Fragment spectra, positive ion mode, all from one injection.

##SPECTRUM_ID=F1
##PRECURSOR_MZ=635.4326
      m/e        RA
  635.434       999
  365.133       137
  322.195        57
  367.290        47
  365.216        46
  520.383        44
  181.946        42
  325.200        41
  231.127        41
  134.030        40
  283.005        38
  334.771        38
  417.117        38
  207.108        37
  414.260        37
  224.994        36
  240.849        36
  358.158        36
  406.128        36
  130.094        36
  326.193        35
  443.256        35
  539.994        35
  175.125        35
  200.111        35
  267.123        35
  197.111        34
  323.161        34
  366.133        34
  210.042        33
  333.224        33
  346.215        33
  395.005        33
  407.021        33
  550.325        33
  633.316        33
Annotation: Unknown. Elutes at 6.9 min.

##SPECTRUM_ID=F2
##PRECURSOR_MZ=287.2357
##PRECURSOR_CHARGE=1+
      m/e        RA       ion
  287.236       999 C20H31O+ (precursor)
  135.081       616 C9H11O+
  109.100       187  C8H13+
   95.085       171  C7H11+
  147.123       168
  269.225       160 C20H29+ loss of H2O
  119.085       147  C9H11+
  107.085       145  C8H11+
  190.171       143
  161.095       133 C11H13O+
  145.099       126
  175.147       119 C13H19+
  163.111       118 C11H15O+
  135.116       114 C10H15+
  136.085       110
   91.052       109
  133.099       100
  185.133       100 C14H17+
  171.117        97 C13H15+
  143.082        96
  199.109        94
  229.195        92 C17H25+ loss of C3H6O
  155.093        91
  213.162        88 C16H21+ loss of C4H10O
   97.103        87  C7H13+
  189.163        87 C14H21+ loss of C6H10O
  177.123        86
  183.119        85
  123.082        81 C8H11O+
  199.148        80 C15H19+ loss of C5H12O
  224.164        80
   81.070        78   C6H9+
  121.106        78
  285.221        78
  149.095        76 C10H13O+
  124.093        73
Annotation: Composition C20H31O+; not identified further. Confidence 0.95. Elutes at 8.3 min.

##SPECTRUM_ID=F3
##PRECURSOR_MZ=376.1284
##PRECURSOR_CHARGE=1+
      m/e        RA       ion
  185.070       999 C11H9N2O+
  167.060       841 C11H7N2+
  330.123       659 C20H16N3O2+ loss of CH2O2
  213.065       295 C12H9N2O2+
  195.055       147 C12H7N2O+
  168.064       130
  224.082       103 C13H10N3O+
  223.075        80 C15H11O2+
  186.074        71
  331.125        64
  376.126        61 C21H18N3O4+ (precursor)
  312.110        53
  214.067        47
  313.113        40
  110.073        38
  140.046        38
  331.210        37
  332.138        37
  156.074        37
  332.116        36
  119.049        32
  194.071        30
  123.046        30
Annotation: C21H18N3O4+; most likely C21H17N3O4 as [M+H]+. No structure assigned. Confidence 0.97. Elutes at 5.2 min.
Structure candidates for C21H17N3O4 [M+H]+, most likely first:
O=C(NC(Cc1ccc(O)cc1)C(=O)O)c1cc2c(cn1)[nH]c1ccccc12 (0.17)
O=C(NC(Cc1ccc(O)cc1)C(=O)O)c1nccc2c1[nH]c1ccccc12 (in silico) (0.16)
something else (0.67)

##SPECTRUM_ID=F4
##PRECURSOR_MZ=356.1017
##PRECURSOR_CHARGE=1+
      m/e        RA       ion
  310.097       999 C20H12N3O+ loss of CH2O2
  282.101       468 C19H12N3+ loss of C2H2O3
  311.100       304
  328.107       154 C20H14N3O2+ loss of CO
  283.104        75
  255.090        74 C18H11N2+
  211.049        73 C12H7N2O2+
  356.100        65 C21H14N3O3+ (precursor)
  281.095        62
  338.090        58 C21H12N3O2+ loss of H2O
  292.087        47
  284.082        47 C18H10N3O+ loss of C3H4O2
  183.056        44 C11H7N2O+
  155.059        41 C10H7N2+
  229.055        36
  312.099        34
Annotation: C21H14N3O3+; most likely C21H13N3O3 as [M+H]+. No structure assigned. Confidence 0.98. Elutes at 5.9 min.
Structure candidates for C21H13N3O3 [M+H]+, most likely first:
Pityriacitrin B, O=C(O)c1cc2c([nH]c3ccccc32)c(C(=O)c2c[nH]c3ccccc23)n1 (0.43)
O=C(O)c1cc2c([nH]c3ccccc32)c(=O)c(-c2c[nH]c3ccccc23)n1 (0.10)
something else (0.47)

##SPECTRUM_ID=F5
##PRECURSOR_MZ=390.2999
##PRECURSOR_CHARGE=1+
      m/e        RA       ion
  120.081       999 C8H10N+
  166.086       349 C9H12NO2+
  121.086       119
  103.055        96   C8H7+
  149.059        83 C9H9O2+
  131.050        69  C9H7O+
  109.099        53  C8H13+
  148.074        42 C9H10NO+
   95.087        40  C7H11+
  125.131        35
  154.996        35
  136.055        33
  150.066        33
  284.143        33
  225.042        32
  120.932        32
  149.135        31
  122.086        31
  167.086        30 C13H11+
  293.173        30
Annotation: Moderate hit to Phe-C15:0, CCCCCCCCCCCCCCC(=O)NC(Cc1ccccc1)C(=O)O; C24H39NO3 as [M+H]+. The formula is firmer than the structure. Branching and double-bond position are not determined by this spectrum. Elutes at 8.1 min.

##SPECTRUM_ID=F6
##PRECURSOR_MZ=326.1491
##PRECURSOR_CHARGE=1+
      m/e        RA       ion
  167.060       999 C11H7N2+
  185.071       950 C11H9N2O+
  280.144       651 C17H18N3O+ loss of CH2O2
  213.066       289 C12H9N2O2+
  195.055       183 C12H7N2O+
  212.081       112 C12H10N3O+
  186.074       110
  168.063       109
  281.146       106
  262.134       105 C17H16N3+ loss of CH2O2 + H2O
  140.049        57 C10H6N+
  194.071        51 C12H8N3+
  224.081        39
  326.148        38 C18H20N3O3+ (precursor)
  214.068        37
Annotation: C18H20N3O3+; most likely C18H19N3O3 as [M+H]+. No structure assigned. Confidence 1.00. Elutes at 6.0 min.
Structure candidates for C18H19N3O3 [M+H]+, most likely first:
CCC(C)C(NC(=O)c1cc2c(cn1)[nH]c1ccccc12)C(=O)O (0.12)
CCC(C)C(NC(=O)c1nccc2c1[nH]c1ccccc12)C(=O)O (in silico) (0.09)
CC(C)CC(NC(=O)c1cc2c(cn1)[nH]c1ccccc12)C(=O)O (0.05)
something else (0.74)

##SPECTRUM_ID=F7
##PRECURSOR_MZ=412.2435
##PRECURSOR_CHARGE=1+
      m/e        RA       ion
  271.224       999 C16H31O3+
   96.089       212
  295.195       174
  185.073       172
  155.010       147 C3H8O5P+
  213.065       136 C10H14O3P+
  272.228       136
  183.030       124
  240.234       119 C15H30NO+
  214.061       107 C9H13NO3P+
  171.121        94
  166.055        91
  101.077        89
  330.949        88
  207.079        86
  209.087        86
  373.760        86
  187.108        85
  136.060        84 C4H10NO4+
  285.085        84
   87.096        83
  395.174        83
  110.068        82
  168.067        82 C8H10NO3+
  184.094        82
  219.032        82
  362.850        80
   97.970        79
  335.142        79
  143.121        78
  155.033        78 C7H7O4+
  234.910        77
  318.861        77
  147.072        75
  178.015        75
  253.124        75
Annotation: Fragments are those of a lysophosphatidylethanolamine. Mass fits LPE 13:0, C18H38NO7P, as [M+H]+. Elutes at 5.6 min.

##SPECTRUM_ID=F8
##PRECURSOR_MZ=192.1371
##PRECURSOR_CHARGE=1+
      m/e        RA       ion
   91.054       999   C7H7+
  119.049       834 C8H7O+ loss of C4H11N
  107.050       189 C7H7O+ loss of C5H11N
  192.137       180 C12H18NO+ (precursor)
  120.053       179
   92.058       143
  115.055       140 C9H7+ loss of C3H11NO
   71.894       122
  109.069       115
  114.095       113
  112.996        98
  190.086        91
  151.049        86
  123.010        85
  135.046        85
  138.054        83
  144.042        83
   90.905        82
  116.048        81
  110.070        79
   81.079        78
  139.009        78
  131.975        76
  174.970        76
  137.986        75
  131.002        73
  151.125        67
  118.062        66
  136.044        66
  108.091        64
  122.073        64
  178.041        64
  111.069        63
  101.081        61
  154.944        61
  175.023        60
Annotation: Composition C12H18NO+; not identified further. Confidence 0.98. Elutes at 5.3 min.

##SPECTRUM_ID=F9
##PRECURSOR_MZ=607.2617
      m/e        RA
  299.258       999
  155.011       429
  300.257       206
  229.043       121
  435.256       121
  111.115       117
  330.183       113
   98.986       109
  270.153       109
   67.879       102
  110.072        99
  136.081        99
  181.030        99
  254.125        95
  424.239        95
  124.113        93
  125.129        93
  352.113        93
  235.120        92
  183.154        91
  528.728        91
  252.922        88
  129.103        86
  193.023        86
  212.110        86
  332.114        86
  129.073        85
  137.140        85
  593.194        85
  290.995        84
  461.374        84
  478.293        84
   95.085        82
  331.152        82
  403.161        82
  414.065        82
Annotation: Unknown. Elutes at 5.8 min.

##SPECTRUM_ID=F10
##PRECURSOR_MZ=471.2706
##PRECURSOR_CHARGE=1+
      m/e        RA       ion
  299.258       999 C18H35O3+
  300.260       189
  155.010       109 C3H8O5P+
   98.984        77  H4O4P+
  173.020        56 C3H10O6P+
Annotation: Lipid LPG 15:0 (C21H43O9P, [M+H]+); chains and positions are not fixed. Confidence 0.96. Elutes at 6.2 min.

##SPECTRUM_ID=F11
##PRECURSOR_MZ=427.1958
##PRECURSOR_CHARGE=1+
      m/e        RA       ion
  280.144       999 C17H18N3O+
  281.147       236
  213.063       227
  185.070       145 C11H9N2O+
  167.060       138 C11H7N2+
  195.054       133 C12H7N2O+
  308.137        96
  212.081        64 C12H10N3O+
  282.150        50
  168.061        47
  186.072        45
  252.073        42
  133.064        39
  262.133        32
  263.131        32
Annotation: C22H27N4O5+; most likely C22H26N4O5 as [M+H]+. No structure assigned. Likely class: Carboxylic acids and derivatives. Confidence 0.93. Elutes at 5.4 min.
Structure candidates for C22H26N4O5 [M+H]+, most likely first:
CC(C)CC(NC(=O)c1cc2c(cn1)[nH]c1ccccc12)C(=O)NC(C(=O)O)C(C)O (0.30)
CCC(C)C(NC(=O)c1cc2c(cn1)[nH]c1ccccc12)C(=O)NC(C(=O)O)C(C)O (0.29)
something else (0.41)

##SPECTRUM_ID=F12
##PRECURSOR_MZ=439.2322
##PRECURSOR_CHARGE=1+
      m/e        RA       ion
  280.143       999 C17H18N3O+
  213.065       157 C12H9N2O2+
  167.060       157 C11H7N2+
  281.147       152
  185.071       135 C11H9N2O+
  308.139        97 C18H18N3O2+
  195.054        87 C12H7N2O+
  212.080        51 C12H10N3O+
  262.134        42 C17H16N3+
  437.199        38
  168.063        34
Annotation: C24H31N4O4+; most likely C24H30N4O4 as [M+H]+. No structure assigned. Likely class: Carboxylic acids and derivatives. Confidence 0.96. Elutes at 6.4 min.

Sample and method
Source given for the study: environmental samples
Instrument: maXis
Preparation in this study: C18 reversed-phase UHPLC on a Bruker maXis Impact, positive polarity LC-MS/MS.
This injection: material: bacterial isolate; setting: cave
Project: Cave Bacteria Metabolic Profiling
Repository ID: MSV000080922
